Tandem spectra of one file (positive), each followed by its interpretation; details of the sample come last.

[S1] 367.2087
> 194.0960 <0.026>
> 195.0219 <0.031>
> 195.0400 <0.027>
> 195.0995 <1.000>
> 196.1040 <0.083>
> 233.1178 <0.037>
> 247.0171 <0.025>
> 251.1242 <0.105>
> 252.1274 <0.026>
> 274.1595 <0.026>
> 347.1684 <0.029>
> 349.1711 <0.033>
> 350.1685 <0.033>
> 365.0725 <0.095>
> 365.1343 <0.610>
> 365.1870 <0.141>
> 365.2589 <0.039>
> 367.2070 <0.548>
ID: Composition C18H32NaO6+; not identified further. Another ion of the same compound would help confirm this. Elutes at 3.4 min.
Peak formulas, by exact mass: m/z 251.1242 C12H20NaO4+ | m/z 367.2070 precursor

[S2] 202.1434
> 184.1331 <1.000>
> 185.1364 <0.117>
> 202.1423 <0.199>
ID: Ion C10H20NO3+, likely [M+H]+ of C10H19NO3; structure open. Elutes at 2.7 min.
Peak formulas, by exact mass: m/z 184.1331 C10H18NO2+ (H2O lost) | m/z 202.1423 precursor
Chance of each structure for C10H19NO3 [M+H]+: 9-(methylamino)-9-oxononanoic acid, CNC(=O)CCCCCCCC(=O)O (31%) | not listed (69%)

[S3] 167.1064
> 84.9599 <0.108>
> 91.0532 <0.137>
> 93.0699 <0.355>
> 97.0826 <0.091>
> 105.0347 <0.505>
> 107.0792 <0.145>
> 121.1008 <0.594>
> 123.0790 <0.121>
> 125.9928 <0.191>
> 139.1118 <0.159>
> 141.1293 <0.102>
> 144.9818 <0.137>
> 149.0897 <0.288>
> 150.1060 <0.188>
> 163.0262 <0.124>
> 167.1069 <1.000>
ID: Composition C10H15O2+; not identified further. Elutes at 3.4 min.
Peak formulas, by exact mass: m/z 91.0532 C7H7+ (C3H8O2 lost) | m/z 93.0699 C7H9+ (C3H6O2 lost) | m/z 105.0347 C7H5O+ (C3H10O lost) | m/z 121.1008 C9H13+ (CH2O2 lost) | m/z 123.0790 C8H11O+ (C2H4O lost) | m/z 139.1118 C9H15O+ (CO lost) | m/z 167.1069 precursor

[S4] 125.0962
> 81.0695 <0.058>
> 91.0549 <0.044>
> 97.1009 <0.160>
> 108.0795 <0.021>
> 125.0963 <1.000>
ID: Composition C8H13O+; not identified further. May be an in-source fragment. Elutes at 3.1 min.
Peak formulas, by exact mass: m/z 81.0695 C6H9+ (C2H4O lost) | m/z 91.0549 C7H7+ (CH6O lost) | m/z 97.1009 C7H13+ (CO lost) | m/z 125.0963 precursor

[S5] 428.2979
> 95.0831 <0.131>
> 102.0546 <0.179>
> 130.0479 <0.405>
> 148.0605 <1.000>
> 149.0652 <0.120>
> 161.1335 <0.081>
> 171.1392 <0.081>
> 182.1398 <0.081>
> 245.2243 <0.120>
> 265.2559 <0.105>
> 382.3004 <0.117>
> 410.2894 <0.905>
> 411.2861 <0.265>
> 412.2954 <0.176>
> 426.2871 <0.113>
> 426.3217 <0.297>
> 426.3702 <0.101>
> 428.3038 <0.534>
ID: Composition C23H42NO6+; not identified further. Elutes at 5.8 min.
Peak formulas, by exact mass: m/z 102.0546 C4H8NO2+ | m/z 148.0605 C5H10NO4+ | m/z 161.1335 C12H17+ | m/z 171.1392 C10H19O2+ | m/z 245.2243 C18H29+ | m/z 410.2894 C23H40NO5+ (H2O lost) | m/z 428.3038 precursor

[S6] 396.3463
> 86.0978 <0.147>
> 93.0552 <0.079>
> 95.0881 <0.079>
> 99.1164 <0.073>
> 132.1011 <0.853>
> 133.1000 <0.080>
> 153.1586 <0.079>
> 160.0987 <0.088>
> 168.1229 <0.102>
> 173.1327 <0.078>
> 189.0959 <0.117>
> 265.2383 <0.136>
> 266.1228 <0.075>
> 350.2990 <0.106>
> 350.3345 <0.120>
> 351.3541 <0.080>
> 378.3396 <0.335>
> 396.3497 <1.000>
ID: Composition C24H46NO3+; not identified further. Elutes at 7.7 min.
Peak formulas, by exact mass: m/z 86.0978 C5H12N+ | m/z 93.0552 C3H9O3+ | m/z 99.1164 C7H15+ | m/z 132.1011 C6H14NO2+ | m/z 133.1000 C10H13+ | m/z 160.0987 C7H14NO3+ | m/z 173.1327 C13H17+ | m/z 378.3396 C24H44NO2+ (H2O lost) | m/z 396.3497 precursor

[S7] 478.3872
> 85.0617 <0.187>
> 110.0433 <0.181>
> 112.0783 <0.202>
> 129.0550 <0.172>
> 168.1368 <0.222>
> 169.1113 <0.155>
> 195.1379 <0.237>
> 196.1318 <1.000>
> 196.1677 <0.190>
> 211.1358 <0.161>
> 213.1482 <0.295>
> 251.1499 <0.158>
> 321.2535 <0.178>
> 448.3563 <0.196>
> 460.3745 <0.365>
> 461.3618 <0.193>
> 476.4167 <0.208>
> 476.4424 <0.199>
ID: Precursor ion composition C29H52NO4+; no structure assigned. Elutes at 8.6 min.
Peak formulas, by exact mass: m/z 110.0433 C2H8NO4+ | m/z 129.0550 C6H9O3+ | m/z 168.1368 C10H18NO+ | m/z 195.1379 C12H19O2+ | m/z 196.1318 C11H18NO2+ | m/z 196.1677 C12H22NO+ | m/z 213.1482 C12H21O3+ | m/z 460.3745 C29H50NO3+ (H2O lost) | m/z 461.3618 C29H49O4+ (NH3 lost)

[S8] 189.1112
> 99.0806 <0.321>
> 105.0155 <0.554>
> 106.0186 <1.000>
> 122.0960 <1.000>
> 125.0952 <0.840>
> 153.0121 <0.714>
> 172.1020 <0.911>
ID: Not annotated. Elutes at 5.2 min.

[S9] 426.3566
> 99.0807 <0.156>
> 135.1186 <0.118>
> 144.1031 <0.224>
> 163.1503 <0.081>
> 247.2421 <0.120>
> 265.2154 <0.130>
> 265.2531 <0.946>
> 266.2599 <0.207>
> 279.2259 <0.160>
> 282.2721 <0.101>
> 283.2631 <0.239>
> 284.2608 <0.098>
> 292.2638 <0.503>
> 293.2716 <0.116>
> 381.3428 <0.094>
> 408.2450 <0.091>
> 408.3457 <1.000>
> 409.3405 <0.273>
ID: Composition C25H48NO4+; not identified further. Elutes at 7.6 min.
Peak formulas, by exact mass: m/z 99.0807 C6H11O+ | m/z 135.1186 C10H15+ | m/z 144.1031 C7H14NO2+ | m/z 247.2421 C18H31+ | m/z 265.2154 C17H29O2+ | m/z 265.2531 C18H33O+ | m/z 283.2631 C18H35O2+ | m/z 284.2608 C17H34NO2+ | m/z 292.2638 C19H34NO+ | m/z 408.3457 C25H46NO3+ (H2O lost)

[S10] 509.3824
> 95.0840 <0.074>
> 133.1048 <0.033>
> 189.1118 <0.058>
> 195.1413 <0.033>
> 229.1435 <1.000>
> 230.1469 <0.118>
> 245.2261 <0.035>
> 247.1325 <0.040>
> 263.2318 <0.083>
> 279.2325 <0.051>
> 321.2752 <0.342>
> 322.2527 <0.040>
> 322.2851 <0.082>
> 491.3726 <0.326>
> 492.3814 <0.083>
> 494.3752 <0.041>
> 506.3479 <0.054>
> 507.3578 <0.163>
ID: Ion C30H53O6+, likely [M+H]+ of C30H52O6; structure open. Elutes at 7.3 min.
Peak formulas, by exact mass: m/z 95.0840 C7H11+ | m/z 189.1118 C9H17O4+ | m/z 229.1435 C12H21O4+ | m/z 247.1325 C15H19O3+ | m/z 279.2325 C18H31O2+ | m/z 491.3726 C30H51O5+ (H2O lost)

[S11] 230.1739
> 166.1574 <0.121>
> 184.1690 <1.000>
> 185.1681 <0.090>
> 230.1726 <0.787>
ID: Ion C12H24NO3+, likely [M+H]+ of C12H23NO3; structure open. Likely class: Carboxylic acids and derivatives. Elutes at 2.7 min.
Peak formulas, by exact mass: m/z 166.1574 C11H20N+ (CH2O2 + H2O lost) | m/z 184.1690 C11H22NO+ (CH2O2 lost) | m/z 230.1726 precursor

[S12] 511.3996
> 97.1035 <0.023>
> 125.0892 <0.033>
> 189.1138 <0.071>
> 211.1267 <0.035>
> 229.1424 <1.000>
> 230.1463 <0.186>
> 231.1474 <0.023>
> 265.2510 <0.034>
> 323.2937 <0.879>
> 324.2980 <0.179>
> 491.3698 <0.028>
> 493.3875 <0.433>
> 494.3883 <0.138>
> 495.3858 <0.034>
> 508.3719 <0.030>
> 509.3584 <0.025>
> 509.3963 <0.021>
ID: Ion C30H55O6+, likely [M+H]+ of C30H54O6; structure open. Elutes at 8.5 min.
Peak formulas, by exact mass: m/z 189.1138 C9H17O4+ | m/z 229.1424 C12H21O4+ | m/z 323.2937 C21H39O2+ | m/z 493.3875 C30H53O5+ (H2O lost)
Chance of each structure for C30H54O6 [M+H]+: CCCCCCCCC=CCCCCCCCC(=O)OCC(C)OC(=O)CCCCCCCC(=O)O (in silico) (5%) | CCCCCCCCC=CCCCCCCCC(=O)OCCCOC(=O)CCCCCCCC(=O)O (in silico) (5%) | CCCCCCCCC=CCCCCCCCC(=O)OC(C)COC(=O)CCCCCCCC(=O)O (in silico) (4%) | not listed (86%)

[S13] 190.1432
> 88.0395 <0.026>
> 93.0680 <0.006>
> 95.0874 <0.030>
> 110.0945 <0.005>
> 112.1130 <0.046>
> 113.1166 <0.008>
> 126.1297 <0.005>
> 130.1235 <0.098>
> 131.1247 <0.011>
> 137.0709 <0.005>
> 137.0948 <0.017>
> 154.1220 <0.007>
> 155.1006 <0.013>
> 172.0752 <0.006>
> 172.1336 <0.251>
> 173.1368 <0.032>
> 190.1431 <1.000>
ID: Composition C9H20NO3+; not identified further. Elutes at 2.0 min.
Peak formulas, by exact mass: m/z 88.0395 C3H6NO2+ | m/z 95.0874 C7H11+ (C2H9NO3 lost) | m/z 112.1130 C7H14N+ (C2H6O3 lost) | m/z 130.1235 C7H16NO+ (C2H4O2 lost) | m/z 137.0948 C9H13O+ (2 H2O + NH3 lost) | m/z 172.1336 C9H18NO2+ (H2O lost) | m/z 190.1431 precursor

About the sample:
Source: Homo sapiens
Mass spectrometer: maXis
Material: skin swab
Extract: 80% methanol
Clinical group: deceased
Treatment: decomposition of donor body outdoors
Method: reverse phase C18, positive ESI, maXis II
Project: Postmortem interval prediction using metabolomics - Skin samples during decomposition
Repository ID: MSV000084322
